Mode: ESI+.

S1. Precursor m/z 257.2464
[55.0550 39.22] (C4H7+)
[57.0706 100.00] (C4H9+)
[71.0860 73.94] (C5H11+)
[72.9183 36.78]
[89.0599 48.43]
[95.0859 41.64] (C7H11+)
[103.0758 50.47] (C5H11O2+)
[113.9350 61.30]
[140.9566 35.57]
[148.8142 46.67]
Identity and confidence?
C16H33O2+; most likely C16H32O2 as [M+H]+. No structure assigned. Estimated probability 0.95. Elutes at 675 s.

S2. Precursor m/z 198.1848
[67.0547 5.28] (C5H7+)
[69.0704 100.00] (C5H9+)
[71.0495 4.14] (C4H7O+)
[72.9203 4.84]
[74.0969 81.45] (C4H12N+)
[81.0704 4.93] (C6H9+)
[83.0858 5.49] (C6H11+)
[90.0255 4.11]
[92.0203 3.94]
[95.0859 5.03] (C7H11+)
[100.0759 23.88] (C5H10NO+ (loss of C7H14))
[111.1168 41.67] (C8H15+ (loss of C4H9NO))
[113.9377 5.44]
[158.1535 10.90] (C9H20NO+ (loss of C3H4))
[163.1483 6.28] (C12H19+ (loss of H2O + NH3))
[173.8669 5.05]
Which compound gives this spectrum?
Composition C12H24NO+; not identified further. Estimated probability 0.97. Elutes at 835 s.

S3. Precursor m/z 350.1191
[57.0705 9.36] (C4H9+)
[71.0859 6.56] (C5H11+)
[77.0233 18.68]
[85.1013 7.14]
[89.0600 25.46]
[95.0337 7.92]
[127.0543 13.84] (C10H7+)
[141.0694 6.60] (C11H9+)
[142.0777 24.45] (C11H10+•)
[145.0643 100.00] (C10H9O+)
[151.0962 19.58]
[155.0601 29.93]
[159.0798 56.05] (C11H11O+)
[169.0758 26.34]
[191.0155 72.90] (C10H7O2S+)
[205.0313 32.47] (C11H9O2S+)
[307.2282 14.11]
[333.0924 68.12] (C21H17O2S+ (loss of NH3))
What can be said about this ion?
C21H20NO2S+; most likely C21H16O2S as [M+NH4]+. No structure assigned. Class: Naphthalenes. Estimated probability 0.96. Elutes at 619 s.
Candidates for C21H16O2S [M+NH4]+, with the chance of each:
  Cc1ccc(S(=O)(=O)c2cccc3ccccc23)c2ccccc12 (in silico) 0.08
  Cc1ccc2cc(S(=O)(=O)c3ccc4ccccc4c3)ccc2c1 (in silico) 0.06
  something else 0.86

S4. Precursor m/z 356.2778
[57.0706 35.57] (C4H9+)
[67.0547 14.79] (C5H7+)
[69.0704 16.36] (C5H9+)
[81.0703 22.06] (C6H9+)
[89.0600 25.49]
[93.0702 21.40] (C7H9+)
[95.0858 28.96] (C7H11+)
[109.1013 12.94] (C8H13+)
[121.0647 100.00] (C8H9O+)
[121.1013 16.49] (C9H13+)
[133.0859 21.00]
[135.1164 12.22] (C10H15+)
[161.0958 26.17] (C11H13O+)
[165.0905 66.16] (C10H13O2+)
[177.0912 12.87] (C11H13O2+)
[227.1272 37.08] (C12H19O4+)
[247.2423 11.79] (C18H31+)
[249.1843 29.25]
What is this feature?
C20H38NO4+; most likely C20H34O4 as [M+NH4]+. No structure assigned. Estimated probability 0.91. Elutes at 589 s.
Candidates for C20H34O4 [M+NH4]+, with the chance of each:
  CC(C)(C)CC(C)(C)c1ccc(OCCOCCOCCO)cc1 0.39
  something else 0.61

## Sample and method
The study covers: Bacteria, Fungi
MS platform: Q Exactive Plus
Setting: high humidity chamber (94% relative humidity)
Material: building material coupon swab
Study: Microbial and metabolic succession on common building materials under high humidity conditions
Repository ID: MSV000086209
